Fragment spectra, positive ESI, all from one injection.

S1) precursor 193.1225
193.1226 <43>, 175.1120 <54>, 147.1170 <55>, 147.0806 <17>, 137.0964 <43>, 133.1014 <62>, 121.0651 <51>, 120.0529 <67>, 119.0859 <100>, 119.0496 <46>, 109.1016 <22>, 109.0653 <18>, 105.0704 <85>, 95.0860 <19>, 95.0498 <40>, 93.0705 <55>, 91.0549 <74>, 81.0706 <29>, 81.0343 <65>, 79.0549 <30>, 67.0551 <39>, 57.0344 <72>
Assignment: Composition C12H17O2+; not identified further. Confidence 1.00. Energy setting: 27.5.
Annotated peaks: m/z 193.1226 C12H17O2+ precursor; m/z 175.1120 C12H15O+ loss of H2O; m/z 147.1170 C11H15+ loss of CH2O2; m/z 147.0806 C10H11O+ loss of C2H6O; m/z 137.0964 C9H13O+ loss of C3H4O; m/z 133.1014 C10H13+ loss of C2H4O2; m/z 121.0651 C8H9O+ loss of C4H8O; m/z 119.0859 C9H11+ loss of C3H6O2; m/z 119.0496 C8H7O+ loss of C4H10O; m/z 109.1016 C8H13+ loss of C4H4O2; m/z 109.0653 C7H9O+ loss of C5H8O; m/z 105.0704 C8H9+ loss of C4H8O2; m/z 95.0860 C7H11+ loss of C5H6O2; m/z 95.0498 C6H7O+ loss of C6H10O; m/z 93.0705 C7H9+ loss of C5H8O2; m/z 91.0549 C7H7+ loss of C5H10O2; m/z 81.0706 C6H9+ loss of C6H8O2; m/z 81.0343 C5H5O+ loss of C7H12O; m/z 79.0549 C6H7+ loss of C6H10O2; m/z 67.0551 C5H7+ loss of C7H10O2; m/z 57.0344 C3H5O+ loss of C9H12O

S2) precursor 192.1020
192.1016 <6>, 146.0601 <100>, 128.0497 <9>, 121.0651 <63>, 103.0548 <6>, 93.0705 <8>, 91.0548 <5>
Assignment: Composition C11H14NO2+; not identified further. Confidence 0.99. Energy setting: 27.5.
Annotated peaks: m/z 192.1016 C11H14NO2+ precursor; m/z 146.0601 C9H8NO+ loss of C2H6O; m/z 128.0497 C9H6N+ loss of C2H8O2; m/z 121.0651 C8H9O+ loss of C3H5NO; m/z 103.0548 C8H7+ loss of C3H7NO2; m/z 93.0705 C7H9+ loss of C4H5NO2; m/z 91.0548 C7H7+ loss of C4H7NO2

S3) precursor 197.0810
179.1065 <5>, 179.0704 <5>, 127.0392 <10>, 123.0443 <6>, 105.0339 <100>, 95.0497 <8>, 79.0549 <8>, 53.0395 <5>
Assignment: Ion C10H13O4+, likely [M+H]+ of C10H12O4; structure open. Class: Benzene and substituted derivatives. Confidence 0.98. Energy setting: 27.5.
Annotated peaks: m/z 179.0704 C10H11O3+ loss of H2O; m/z 127.0392 C6H7O3+ loss of C4H6O; m/z 123.0443 C7H7O2+ loss of C3H6O2; m/z 105.0339 C7H5O+ loss of C3H8O3; m/z 95.0497 C6H7O+ loss of C4H6O3; m/z 79.0549 C6H7+ loss of C4H6O4; m/z 53.0395 C4H5+ loss of C6H8O4
Chance of each structure for C10H12O4 [M+H]+: 22% 2,3-dihydroxypropyl benzoate, O=C(OCC(O)CO)c1ccccc1; 78% none of these

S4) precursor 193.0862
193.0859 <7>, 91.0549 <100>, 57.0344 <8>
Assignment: Composition C11H13O3+; not identified further. Confidence 1.00. Energy setting: 27.5.
Annotated peaks: m/z 193.0859 C11H13O3+ precursor; m/z 91.0549 C7H7+ loss of C4H6O3; m/z 57.0344 C3H5O+ loss of C8H8O2

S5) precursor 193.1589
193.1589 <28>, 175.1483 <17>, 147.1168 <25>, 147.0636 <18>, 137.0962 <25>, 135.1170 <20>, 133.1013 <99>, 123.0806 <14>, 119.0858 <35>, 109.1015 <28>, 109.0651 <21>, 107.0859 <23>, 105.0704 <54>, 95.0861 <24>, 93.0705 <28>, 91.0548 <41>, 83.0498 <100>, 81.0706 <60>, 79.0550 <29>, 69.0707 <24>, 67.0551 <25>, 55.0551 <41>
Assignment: Composition C13H21O+; not identified further. Confidence 1.00. Energy setting: 27.5.
Annotated peaks: m/z 193.1589 C13H21O+ precursor; m/z 175.1483 C13H19+ loss of H2O; m/z 147.1168 C11H15+ loss of C2H6O; m/z 137.0962 C9H13O+ loss of C4H8; m/z 135.1170 C10H15+ loss of C3H6O; m/z 133.1013 C10H13+ loss of C3H8O; m/z 123.0806 C8H11O+ loss of C5H10; m/z 119.0858 C9H11+ loss of C4H10O; m/z 109.1015 C8H13+ loss of C5H8O; m/z 109.0651 C7H9O+ loss of C6H12; m/z 107.0859 C8H11+ loss of C5H10O; m/z 105.0704 C8H9+ loss of C5H12O; m/z 95.0861 C7H11+ loss of C6H10O; m/z 93.0705 C7H9+ loss of C6H12O; m/z 91.0548 C7H7+ loss of C6H14O; m/z 83.0498 C5H7O+ loss of C8H14; m/z 81.0706 C6H9+ loss of C7H12O; m/z 79.0550 C6H7+ loss of C7H14O; m/z 69.0707 C5H9+ loss of C8H12O; m/z 67.0551 C5H7+ loss of C8H14O; m/z 55.0551 C4H7+ loss of C9H14O
Chance of each structure for C13H20O [M+H]+: 17% pseudoionone, CC(=O)C=CC=C(C)CCC=C(C)C; 9% Ionone, CC(=O)C=CC1C(C)=CCCC1(C)C; 3% 8-methyl-5-propan-2-ylnona-3,6,8-trien-2-one, C=C(C)C=CC(C=CC(C)=O)C(C)C; 71% none of these

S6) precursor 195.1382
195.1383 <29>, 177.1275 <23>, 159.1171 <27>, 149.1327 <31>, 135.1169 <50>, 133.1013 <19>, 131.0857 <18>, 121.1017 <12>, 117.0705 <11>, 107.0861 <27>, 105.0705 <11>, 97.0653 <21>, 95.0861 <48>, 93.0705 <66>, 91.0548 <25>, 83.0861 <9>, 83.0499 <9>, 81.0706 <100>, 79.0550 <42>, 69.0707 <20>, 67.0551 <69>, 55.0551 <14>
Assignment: Composition C12H19O2+; not identified further. Confidence 1.00. Energy setting: 27.5.
Annotated peaks: m/z 195.1383 C12H19O2+ precursor; m/z 177.1275 C12H17O+ loss of H2O; m/z 159.1171 C12H15+ loss of 2 H2O; m/z 149.1327 C11H17+ loss of CH2O2; m/z 135.1169 C10H15+ loss of C2H4O2; m/z 133.1013 C10H13+ loss of C2H6O2; m/z 131.0857 C10H11+ loss of C2H8O2; m/z 121.1017 C9H13+ loss of C3H6O2; m/z 117.0705 C9H9+ loss of C3H10O2; m/z 107.0861 C8H11+ loss of C4H8O2; m/z 105.0705 C8H9+ loss of C4H10O2; m/z 97.0653 C6H9O+ loss of C6H10O; m/z 95.0861 C7H11+ loss of C5H8O2; m/z 93.0705 C7H9+ loss of C5H10O2; m/z 91.0548 C7H7+ loss of C5H12O2; m/z 83.0861 C6H11+ loss of C6H8O2; m/z 83.0499 C5H7O+ loss of C7H12O; m/z 81.0706 C6H9+ loss of C6H10O2; m/z 79.0550 C6H7+ loss of C6H12O2; m/z 69.0707 C5H9+ loss of C7H10O2; m/z 67.0551 C5H7+ loss of C7H12O2; m/z 55.0551 C4H7+ loss of C8H12O2

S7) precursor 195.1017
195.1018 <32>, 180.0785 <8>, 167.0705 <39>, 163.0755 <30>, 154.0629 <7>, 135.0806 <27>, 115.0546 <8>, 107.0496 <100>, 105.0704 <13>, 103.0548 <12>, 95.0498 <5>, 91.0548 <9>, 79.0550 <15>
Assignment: Composition C11H15O3+; not identified further. Confidence 1.00. Energy setting: 27.5.
Annotated peaks: m/z 195.1018 C11H15O3+ precursor; m/z 167.0705 C9H11O3+ loss of C2H4; m/z 163.0755 C10H11O2+ loss of CH4O; m/z 135.0806 C9H11O+ loss of C2H4O2; m/z 115.0546 C9H7+ loss of C2H8O3; m/z 107.0496 C7H7O+ loss of C4H8O2; m/z 105.0704 C8H9+ loss of C3H6O3; m/z 103.0548 C8H7+ loss of C3H8O3; m/z 95.0498 C6H7O+ loss of C5H8O2; m/z 91.0548 C7H7+ loss of C4H8O3; m/z 79.0550 C6H7+ loss of C5H8O3
Chance of each structure for C11H14O3 [M+H]+: 15% 2,6-Dimethoxy-4-(1-propenyl)phenol, CC=Cc1cc(OC)c(O)c(OC)c1; 85% none of these

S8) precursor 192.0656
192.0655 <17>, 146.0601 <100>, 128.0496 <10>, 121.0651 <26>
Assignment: Ion C10H10NO3+, likely [M+H]+ of C10H9NO3; structure open. Confidence 0.97. Energy setting: 27.5.
Annotated peaks: m/z 192.0655 C10H10NO3+ precursor; m/z 146.0601 C9H8NO+ loss of CH2O2; m/z 128.0496 C9H6N+ loss of CH2O2 + H2O; m/z 121.0651 C8H9O+ loss of C2HNO2
Chance of each structure for C10H9NO3 [M+H]+: 22% (2-oxo-2,3-dihydro-1H-indol-3-yl)acetic acid, O=C(O)CC1C(O)=Nc2ccccc21; 6% 3-oxo-2,4-dihydro-1H-quinoline-2-carboxylic acid, O=C(O)C1Nc2ccccc2CC1=O; 3% 2-oxo-1,2,3,4-tetrahydroquinoline-4-carboxylic acid, O=C(O)C1CC(O)=Nc2ccccc21; 3% 5-hydroxyindole-3-acetic acid, O=C(O)Cc1c[nH]c2ccc(O)cc12; 66% none of these

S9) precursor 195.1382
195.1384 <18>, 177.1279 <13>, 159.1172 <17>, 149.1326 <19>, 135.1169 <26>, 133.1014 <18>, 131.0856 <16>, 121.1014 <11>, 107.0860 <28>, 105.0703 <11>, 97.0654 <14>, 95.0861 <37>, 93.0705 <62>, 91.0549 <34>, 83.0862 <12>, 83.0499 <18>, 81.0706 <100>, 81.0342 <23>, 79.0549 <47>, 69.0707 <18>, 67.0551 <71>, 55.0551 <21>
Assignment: Composition C12H19O2+; not identified further. Confidence 1.00. Energy setting: 27.5.
Annotated peaks: m/z 195.1384 C12H19O2+ precursor; m/z 177.1279 C12H17O+ loss of H2O; m/z 159.1172 C12H15+ loss of 2 H2O; m/z 149.1326 C11H17+ loss of CH2O2; m/z 135.1169 C10H15+ loss of C2H4O2; m/z 133.1014 C10H13+ loss of C2H6O2; m/z 131.0856 C10H11+ loss of C2H8O2; m/z 121.1014 C9H13+ loss of C3H6O2; m/z 107.0860 C8H11+ loss of C4H8O2; m/z 105.0703 C8H9+ loss of C4H10O2; m/z 97.0654 C6H9O+ loss of C6H10O; m/z 95.0861 C7H11+ loss of C5H8O2; m/z 93.0705 C7H9+ loss of C5H10O2; m/z 91.0549 C7H7+ loss of C5H12O2; m/z 83.0862 C6H11+ loss of C6H8O2; m/z 83.0499 C5H7O+ loss of C7H12O; m/z 81.0706 C6H9+ loss of C6H10O2; m/z 81.0342 C5H5O+ loss of C7H14O; m/z 79.0549 C6H7+ loss of C6H12O2; m/z 69.0707 C5H9+ loss of C7H10O2; m/z 67.0551 C5H7+ loss of C7H12O2; m/z 55.0551 C4H7+ loss of C8H12O2

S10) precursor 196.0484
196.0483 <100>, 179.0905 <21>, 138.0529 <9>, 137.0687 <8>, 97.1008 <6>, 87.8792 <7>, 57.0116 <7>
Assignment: Unassigned. Energy setting: 27.5.

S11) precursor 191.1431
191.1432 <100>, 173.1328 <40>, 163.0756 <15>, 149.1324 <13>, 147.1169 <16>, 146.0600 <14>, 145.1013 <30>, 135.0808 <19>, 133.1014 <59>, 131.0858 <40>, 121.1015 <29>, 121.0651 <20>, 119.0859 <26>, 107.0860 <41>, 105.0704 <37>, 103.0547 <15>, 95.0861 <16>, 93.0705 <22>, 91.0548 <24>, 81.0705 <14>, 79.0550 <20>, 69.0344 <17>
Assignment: Composition C13H19O+; not identified further. Confidence 1.00. Energy setting: 27.5.
Annotated peaks: m/z 191.1432 C13H19O+ precursor; m/z 173.1328 C13H17+ loss of H2O; m/z 149.1324 C11H17+ loss of C2H2O; m/z 147.1169 C11H15+ loss of C2H4O; m/z 145.1013 C11H13+ loss of C2H6O; m/z 135.0808 C9H11O+ loss of C4H8; m/z 133.1014 C10H13+ loss of C3H6O; m/z 131.0858 C10H11+ loss of C3H8O; m/z 121.1015 C9H13+ loss of C4H6O; m/z 121.0651 C8H9O+ loss of C5H10; m/z 119.0859 C9H11+ loss of C4H8O; m/z 107.0860 C8H11+ loss of C5H8O; m/z 105.0704 C8H9+ loss of C5H10O; m/z 103.0547 C8H7+ loss of C5H12O; m/z 95.0861 C7H11+ loss of C6H8O; m/z 93.0705 C7H9+ loss of C6H10O; m/z 91.0548 C7H7+ loss of C6H12O; m/z 81.0705 C6H9+ loss of C7H10O; m/z 79.0550 C6H7+ loss of C7H12O; m/z 69.0344 C4H5O+ loss of C9H14

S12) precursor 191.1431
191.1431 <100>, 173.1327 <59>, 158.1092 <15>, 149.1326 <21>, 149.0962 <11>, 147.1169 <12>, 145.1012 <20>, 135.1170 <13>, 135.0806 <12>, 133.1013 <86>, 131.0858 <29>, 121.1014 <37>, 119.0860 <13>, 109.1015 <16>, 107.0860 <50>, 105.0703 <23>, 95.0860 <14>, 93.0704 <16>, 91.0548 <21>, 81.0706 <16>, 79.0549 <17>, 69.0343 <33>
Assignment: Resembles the [M+H-H2O]+ spectrum of 1-methyl-4-(6-methylhept-5-en-2-yl)-2,3-dioxabicyclo[2.2.2]oct-5-ene (CC(C)=CCCC(C)C12C=CC(C)(CC1)OO2, m/z 219.1743); the precursor differs by -C2H4. Ion formula C13H19O+. The link is tentative. Energy setting: 27.5.
Annotated peaks: m/z 191.1431 C13H19O+ precursor; m/z 173.1327 C13H17+ loss of H2O; m/z 149.1326 C11H17+ loss of C2H2O; m/z 149.0962 C10H13O+ loss of C3H6; m/z 147.1169 C11H15+ loss of C2H4O; m/z 145.1012 C11H13+ loss of C2H6O; m/z 135.1170 C10H15+ loss of C3H4O; m/z 135.0806 C9H11O+ loss of C4H8; m/z 133.1013 C10H13+ loss of C3H6O; m/z 131.0858 C10H11+ loss of C3H8O; m/z 121.1014 C9H13+ loss of C4H6O; m/z 119.0860 C9H11+ loss of C4H8O; m/z 109.1015 C8H13+ loss of C5H6O; m/z 107.0860 C8H11+ loss of C5H8O; m/z 105.0703 C8H9+ loss of C5H10O; m/z 95.0860 C7H11+ loss of C6H8O; m/z 93.0704 C7H9+ loss of C6H10O; m/z 91.0548 C7H7+ loss of C6H12O; m/z 81.0706 C6H9+ loss of C7H10O; m/z 79.0549 C6H7+ loss of C7H12O; m/z 69.0343 C4H5O+ loss of C9H14

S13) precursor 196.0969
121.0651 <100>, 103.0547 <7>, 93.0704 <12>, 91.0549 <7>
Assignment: Composition C10H14NO3+; not identified further. Confidence 1.00. Energy setting: 27.5.
Annotated peaks: m/z 121.0651 C8H9O+ loss of C2H5NO2; m/z 103.0547 C8H7+ loss of C2H7NO3; m/z 93.0704 C7H9+ loss of C3H5NO3; m/z 91.0549 C7H7+ loss of C3H7NO3

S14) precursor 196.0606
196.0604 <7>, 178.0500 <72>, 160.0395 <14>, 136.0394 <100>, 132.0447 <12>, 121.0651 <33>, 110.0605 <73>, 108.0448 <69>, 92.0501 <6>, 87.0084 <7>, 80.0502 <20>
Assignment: Ion C9H10NO4+, likely [M+H]+ of C9H9NO4; structure open. Confidence 0.95. Energy setting: 27.5.
Annotated peaks: m/z 196.0604 C9H10NO4+ precursor; m/z 178.0500 C9H8NO3+ loss of H2O; m/z 160.0395 C9H6NO2+ loss of 2 H2O; m/z 136.0394 C7H6NO2+ loss of C2H4O2; m/z 132.0447 C8H6NO+ loss of CH2O2 + H2O; m/z 121.0651 C8H9O+ loss of CHNO3; m/z 110.0605 C6H8NO+ loss of C3H2O3; m/z 108.0448 C6H6NO+ loss of C3H4O3; m/z 92.0501 C6H6N+ loss of C3H4O4; m/z 87.0084 C3H3O3+ loss of C6H7NO; m/z 80.0502 C5H6N+ loss of C4H4O4

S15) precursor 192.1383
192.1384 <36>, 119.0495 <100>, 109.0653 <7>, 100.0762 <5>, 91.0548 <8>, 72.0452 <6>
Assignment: Composition C12H18NO+; not identified further. Class: Benzene and substituted derivatives. Confidence 1.00. Energy setting: 27.5.
Annotated peaks: m/z 192.1384 C12H18NO+ precursor; m/z 119.0495 C8H7O+ loss of C4H11N; m/z 109.0653 C7H9O+ loss of C5H9N; m/z 100.0762 C5H10NO+ loss of C7H8; m/z 91.0548 C7H7+ loss of C5H11NO; m/z 72.0452 C3H6NO+ loss of C9H12

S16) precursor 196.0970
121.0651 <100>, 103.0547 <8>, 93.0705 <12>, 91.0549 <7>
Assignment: Composition C10H14NO3+; not identified further. Confidence 1.00. Energy setting: 27.5.
Annotated peaks: m/z 121.0651 C8H9O+ loss of C2H5NO2; m/z 103.0547 C8H7+ loss of C2H7NO3; m/z 93.0705 C7H9+ loss of C3H5NO3; m/z 91.0549 C7H7+ loss of C3H7NO3

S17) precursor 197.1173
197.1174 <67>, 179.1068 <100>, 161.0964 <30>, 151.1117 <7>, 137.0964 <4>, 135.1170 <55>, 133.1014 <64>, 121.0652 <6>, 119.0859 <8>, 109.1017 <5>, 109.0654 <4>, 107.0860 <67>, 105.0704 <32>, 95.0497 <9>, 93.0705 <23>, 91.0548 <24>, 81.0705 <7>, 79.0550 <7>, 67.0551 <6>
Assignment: Loliolide, C11H16O3, [M+H]+, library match (level 2). SMILES OC1CC(C)(C)C2=CC(=O)OC2(C)C1. Class: Benzofurans. Energy setting: 27.5.
Annotated peaks: m/z 197.1174 C11H17O3+ precursor; m/z 179.1068 C11H15O2+ loss of H2O; m/z 161.0964 C11H13O+ loss of 2 H2O; m/z 151.1117 C10H15O+ loss of CH2O2; m/z 137.0964 C9H13O+ loss of C2H4O2; m/z 135.1170 C10H15+ loss of CH2O3; m/z 133.1014 C10H13+ loss of CH2O2 + H2O; m/z 121.0652 C8H9O+ loss of C3H8O2; m/z 119.0859 C9H11+ loss of C2H6O3; m/z 109.1017 C8H13+ loss of C3H4O3; m/z 109.0654 C7H9O+ loss of C4H8O2; m/z 107.0860 C8H11+ loss of C3H6O3; m/z 105.0704 C8H9+ loss of C3H8O3; m/z 95.0497 C6H7O+ loss of C5H10O2; m/z 93.0705 C7H9+ loss of C4H8O3; m/z 91.0548 C7H7+ loss of C4H10O3; m/z 81.0705 C6H9+ loss of C5H8O3; m/z 79.0550 C6H7+ loss of C5H10O3

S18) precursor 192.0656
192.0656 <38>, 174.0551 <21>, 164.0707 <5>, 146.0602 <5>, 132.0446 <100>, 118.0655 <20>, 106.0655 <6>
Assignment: Composition C10H10NO3+; not identified further. Confidence 1.00. Energy setting: 27.5.
Annotated peaks: m/z 192.0656 C10H10NO3+ precursor; m/z 174.0551 C10H8NO2+ loss of H2O; m/z 164.0707 C9H10NO2+ loss of CO; m/z 146.0602 C9H8NO+ loss of CH2O2; m/z 132.0446 C8H6NO+ loss of C2H4O2; m/z 118.0655 C8H8N+ loss of C2H2O3; m/z 106.0655 C7H8N+ loss of C3H2O3

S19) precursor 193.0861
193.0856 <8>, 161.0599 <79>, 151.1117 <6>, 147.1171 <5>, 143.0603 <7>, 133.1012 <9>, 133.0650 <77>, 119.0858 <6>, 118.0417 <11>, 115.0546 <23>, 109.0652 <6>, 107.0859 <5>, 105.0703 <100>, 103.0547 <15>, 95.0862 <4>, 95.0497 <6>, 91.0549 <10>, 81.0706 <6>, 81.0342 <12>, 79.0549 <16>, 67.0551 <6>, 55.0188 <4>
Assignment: Composition C11H13O3+; not identified further. Confidence 1.00. Energy setting: 27.5.
Annotated peaks: m/z 193.0856 C11H13O3+ precursor; m/z 161.0599 C10H9O2+ loss of CH4O; m/z 133.0650 C9H9O+ loss of C2H4O2; m/z 119.0858 C9H11+ loss of C2H2O3; m/z 118.0417 C8H6O+•; m/z 115.0546 C9H7+ loss of C2H6O3; m/z 109.0652 C7H9O+ loss of C4H4O2; m/z 107.0859 C8H11+ loss of C3H2O3; m/z 105.0703 C8H9+ loss of C3H4O3; m/z 103.0547 C8H7+ loss of C3H6O3; m/z 95.0862 C7H11+ loss of C4H2O3; m/z 95.0497 C6H7O+ loss of C5H6O2; m/z 91.0549 C7H7+ loss of C4H6O3; m/z 81.0706 C6H9+ loss of C5H4O3; m/z 81.0342 C5H5O+ loss of C6H8O2; m/z 79.0549 C6H7+ loss of C5H6O3; m/z 67.0551 C5H7+ loss of C6H6O3; m/z 55.0188 C3H3O+ loss of C8H10O2

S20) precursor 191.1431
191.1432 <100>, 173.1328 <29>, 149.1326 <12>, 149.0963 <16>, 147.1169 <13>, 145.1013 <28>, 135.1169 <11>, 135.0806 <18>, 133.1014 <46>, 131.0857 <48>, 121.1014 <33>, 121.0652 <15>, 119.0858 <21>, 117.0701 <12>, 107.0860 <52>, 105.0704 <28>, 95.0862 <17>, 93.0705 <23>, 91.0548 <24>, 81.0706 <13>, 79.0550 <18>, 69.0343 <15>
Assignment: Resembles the [M+H-2H2O]+ spectrum of Dihydrojasmonic Acid (CCCCCC1C(=O)CCC1CC(=O)O, m/z 177.1274); the precursor differs by +CH2. That gives C13H19O+. Likely change: one more CH2 (methylated form or homolog). Treat the relationship as a lead only. Energy setting: 27.5.
Annotated peaks: m/z 191.1432 C13H19O+ precursor; m/z 173.1328 C13H17+ loss of H2O; m/z 149.1326 C11H17+ loss of C2H2O; m/z 149.0963 C10H13O+ loss of C3H6; m/z 147.1169 C11H15+ loss of C2H4O; m/z 145.1013 C11H13+ loss of C2H6O; m/z 135.1169 C10H15+ loss of C3H4O; m/z 135.0806 C9H11O+ loss of C4H8; m/z 133.1014 C10H13+ loss of C3H6O; m/z 131.0857 C10H11+ loss of C3H8O; m/z 121.1014 C9H13+ loss of C4H6O; m/z 121.0652 C8H9O+ loss of C5H10; m/z 119.0858 C9H11+ loss of C4H8O; m/z 117.0701 C9H9+ loss of C4H10O; m/z 107.0860 C8H11+ loss of C5H8O; m/z 105.0704 C8H9+ loss of C5H10O; m/z 95.0862 C7H11+ loss of C6H8O; m/z 93.0705 C7H9+ loss of C6H10O; m/z 91.0548 C7H7+ loss of C6H12O; m/z 81.0706 C6H9+ loss of C7H10O; m/z 79.0550 C6H7+ loss of C7H12O; m/z 69.0343 C4H5O+ loss of C9H14

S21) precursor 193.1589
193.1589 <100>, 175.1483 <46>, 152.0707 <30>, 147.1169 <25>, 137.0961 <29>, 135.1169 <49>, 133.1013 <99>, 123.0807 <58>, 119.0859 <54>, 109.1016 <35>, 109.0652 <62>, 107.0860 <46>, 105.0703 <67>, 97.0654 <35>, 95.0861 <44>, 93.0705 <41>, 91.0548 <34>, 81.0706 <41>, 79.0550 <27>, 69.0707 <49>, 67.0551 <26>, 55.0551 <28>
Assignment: Composition C13H21O+; not identified further. Confidence 1.00. Energy setting: 27.5.
Annotated peaks: m/z 193.1589 C13H21O+ precursor; m/z 175.1483 C13H19+ loss of H2O; m/z 147.1169 C11H15+ loss of C2H6O; m/z 137.0961 C9H13O+ loss of C4H8; m/z 135.1169 C10H15+ loss of C3H6O; m/z 133.1013 C10H13+ loss of C3H8O; m/z 123.0807 C8H11O+ loss of C5H10; m/z 119.0859 C9H11+ loss of C4H10O; m/z 109.1016 C8H13+ loss of C5H8O; m/z 109.0652 C7H9O+ loss of C6H12; m/z 107.0860 C8H11+ loss of C5H10O; m/z 105.0703 C8H9+ loss of C5H12O; m/z 97.0654 C6H9O+ loss of C7H12; m/z 95.0861 C7H11+ loss of C6H10O; m/z 93.0705 C7H9+ loss of C6H12O; m/z 91.0548 C7H7+ loss of C6H14O; m/z 81.0706 C6H9+ loss of C7H12O; m/z 79.0550 C6H7+ loss of C7H14O; m/z 69.0707 C5H9+ loss of C8H12O; m/z 67.0551 C5H7+ loss of C8H14O; m/z 55.0551 C4H7+ loss of C9H14O

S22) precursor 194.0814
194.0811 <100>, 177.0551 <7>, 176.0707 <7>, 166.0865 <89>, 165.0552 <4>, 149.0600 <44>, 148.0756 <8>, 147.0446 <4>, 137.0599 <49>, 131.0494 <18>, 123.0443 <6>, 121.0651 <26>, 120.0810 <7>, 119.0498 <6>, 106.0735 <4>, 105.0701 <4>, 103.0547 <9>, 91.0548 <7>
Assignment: Ion C10H12NO3+, likely [M+H]+ of C10H11NO3; structure open. Confidence 0.85. Energy setting: 27.5.
Annotated peaks: m/z 194.0811 C10H12NO3+ precursor; m/z 177.0551 C10H9O3+ loss of NH3; m/z 176.0707 C10H10NO2+ loss of H2O; m/z 166.0865 C9H12NO2+ loss of CO; m/z 165.0552 C9H9O3+ loss of CH3N; m/z 149.0600 C9H9O2+ loss of CH3NO; m/z 148.0756 C9H10NO+ loss of CH2O2; m/z 147.0446 C9H7O2+ loss of CH5NO; m/z 137.0599 C8H9O2+ loss of C2H3NO; m/z 131.0494 C9H7O+ loss of CH5NO2; m/z 123.0443 C7H7O2+ loss of C3H5NO; m/z 121.0651 C8H9O+ loss of C2H3NO2; m/z 120.0810 C8H10N+ loss of C2H2O3; m/z 119.0498 C8H7O+ loss of C2H5NO2; m/z 105.0701 C8H9+ loss of C2H3NO3; m/z 103.0547 C8H7+ loss of C2H5NO3; m/z 91.0548 C7H7+ loss of C3H5NO3

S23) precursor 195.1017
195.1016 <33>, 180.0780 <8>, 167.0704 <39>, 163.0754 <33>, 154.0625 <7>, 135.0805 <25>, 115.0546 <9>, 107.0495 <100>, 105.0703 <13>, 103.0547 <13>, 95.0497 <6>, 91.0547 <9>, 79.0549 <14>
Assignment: Composition C11H15O3+; not identified further. Confidence 1.00. Energy setting: 27.5.
Annotated peaks: m/z 195.1016 C11H15O3+ precursor; m/z 167.0704 C9H11O3+ loss of C2H4; m/z 163.0754 C10H11O2+ loss of CH4O; m/z 135.0805 C9H11O+ loss of C2H4O2; m/z 115.0546 C9H7+ loss of C2H8O3; m/z 107.0495 C7H7O+ loss of C4H8O2; m/z 105.0703 C8H9+ loss of C3H6O3; m/z 103.0547 C8H7+ loss of C3H8O3; m/z 95.0497 C6H7O+ loss of C5H8O2; m/z 91.0547 C7H7+ loss of C4H8O3; m/z 79.0549 C6H7+ loss of C5H8O3
Chance of each structure for C11H14O3 [M+H]+: 15% 2,6-Dimethoxy-4-(1-propenyl)phenol, CC=Cc1cc(OC)c(O)c(OC)c1; 85% none of these

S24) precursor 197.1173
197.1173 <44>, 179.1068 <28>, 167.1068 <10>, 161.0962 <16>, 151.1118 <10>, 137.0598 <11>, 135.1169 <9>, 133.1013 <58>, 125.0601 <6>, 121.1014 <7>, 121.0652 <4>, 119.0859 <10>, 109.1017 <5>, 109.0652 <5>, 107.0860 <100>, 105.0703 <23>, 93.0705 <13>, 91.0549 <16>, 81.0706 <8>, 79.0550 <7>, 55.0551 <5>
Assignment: Tentative: Loliolide (C11H16O3, [M+H]+), CC1(C)CC(O)CC2(C)OC(=O)C=C12, or a close isomer. Class: Organoheterocyclic compounds > Benzofurans. Energy setting: 27.5.
Annotated peaks: m/z 197.1173 C11H17O3+ precursor; m/z 179.1068 C11H15O2+ loss of H2O; m/z 161.0962 C11H13O+ loss of 2 H2O; m/z 151.1118 C10H15O+ loss of CH2O2; m/z 137.0598 C8H9O2+ loss of C3H8O; m/z 135.1169 C10H15+ loss of CH2O3; m/z 133.1013 C10H13+ loss of CH2O2 + H2O; m/z 121.0652 C8H9O+ loss of C3H8O2; m/z 119.0859 C9H11+ loss of C2H6O3; m/z 109.1017 C8H13+ loss of C3H4O3; m/z 109.0652 C7H9O+ loss of C4H8O2; m/z 107.0860 C8H11+ loss of C3H6O3; m/z 105.0703 C8H9+ loss of C3H8O3; m/z 93.0705 C7H9+ loss of C4H8O3; m/z 91.0549 C7H7+ loss of C4H10O3; m/z 81.0706 C6H9+ loss of C5H8O3; m/z 79.0550 C6H7+ loss of C5H10O3

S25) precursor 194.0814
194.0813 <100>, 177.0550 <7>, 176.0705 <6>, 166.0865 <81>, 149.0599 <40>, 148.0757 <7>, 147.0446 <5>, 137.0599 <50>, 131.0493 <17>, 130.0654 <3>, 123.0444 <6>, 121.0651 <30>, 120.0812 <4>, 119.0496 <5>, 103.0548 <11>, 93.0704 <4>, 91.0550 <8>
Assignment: Ion C10H12NO3+, likely [M+H]+ of C10H11NO3; structure open. Confidence 0.85. Energy setting: 27.5.
Annotated peaks: m/z 194.0813 C10H12NO3+ precursor; m/z 177.0550 C10H9O3+ loss of NH3; m/z 176.0705 C10H10NO2+ loss of H2O; m/z 166.0865 C9H12NO2+ loss of CO; m/z 149.0599 C9H9O2+ loss of CH3NO; m/z 148.0757 C9H10NO+ loss of CH2O2; m/z 147.0446 C9H7O2+ loss of CH5NO; m/z 137.0599 C8H9O2+ loss of C2H3NO; m/z 131.0493 C9H7O+ loss of CH5NO2; m/z 130.0654 C9H8N+ loss of CH2O2 + H2O; m/z 123.0444 C7H7O2+ loss of C3H5NO; m/z 121.0651 C8H9O+ loss of C2H3NO2; m/z 120.0812 C8H10N+ loss of C2H2O3; m/z 119.0496 C8H7O+ loss of C2H5NO2; m/z 103.0548 C8H7+ loss of C2H5NO3; m/z 93.0704 C7H9+ loss of C3H3NO3; m/z 91.0550 C7H7+ loss of C3H5NO3

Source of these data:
Organism listed for the study: Persicaria chinensis
Acquired on: Q Exactive
Title: Reference metabolome of Persicaria chinensis, several tissues, redundant spectra removed
